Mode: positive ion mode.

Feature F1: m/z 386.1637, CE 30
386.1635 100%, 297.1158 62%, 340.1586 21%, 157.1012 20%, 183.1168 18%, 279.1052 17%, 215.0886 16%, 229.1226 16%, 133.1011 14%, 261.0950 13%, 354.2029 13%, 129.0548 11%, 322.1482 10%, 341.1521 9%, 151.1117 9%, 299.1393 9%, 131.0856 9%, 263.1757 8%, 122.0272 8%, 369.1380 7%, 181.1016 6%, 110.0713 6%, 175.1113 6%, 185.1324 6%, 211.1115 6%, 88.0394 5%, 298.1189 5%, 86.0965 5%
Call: Ion C18H28NO6S+, likely [M+H]+ of C18H27NO6S; structure open. Observed at 2.5 min.
Peak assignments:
  86.0965 C5H12N+
  88.0394 C3H6NO2+
  122.0272 C3H8NO2S+
  129.0548 C6H9O3+
  131.0856 C10H11+
  133.1011 C10H13+
  151.1117 C10H15O+
  157.1012 C12H13+
  175.1113 C12H15O+
  181.1016 C14H13+
  183.1168 C14H15+
  185.1324 C14H17+
  211.1115 C15H15O+
  229.1226 C15H17O2+
  261.0950 C15H17O2S+
  279.1052 C15H19O3S+
  297.1158 C15H21O4S+ (C3H7NO2 lost)
  322.1482 C17H24NO3S+ (CH2O2 + H2O lost)
  340.1586 C17H26NO4S+ (CH2O2 lost)
  369.1380 C18H25O6S+ (NH3 lost)
  386.1635 C18H28NO6S+ precursor

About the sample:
Organism or sample type: Medicago sativa (alfalfa silage)
Mass spectrometer: Thermo Orbitrap Exploris 120
Study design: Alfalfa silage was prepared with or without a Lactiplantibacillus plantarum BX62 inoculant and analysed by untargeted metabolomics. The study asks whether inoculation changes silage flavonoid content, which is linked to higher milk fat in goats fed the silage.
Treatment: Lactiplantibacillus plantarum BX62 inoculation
Method: positive mode
Material: alfalfa silage
Run details: factor: BX62 inoculation; chromatography: Reversed phase; Phenomenex Kinetex HILIC (50 x 2.1 mm, 2.6 μm)
Dataset: Silage-derived flavonoids reprogram rumen microbiota to improve milk fat synthesis via rumen-mammary gland axis
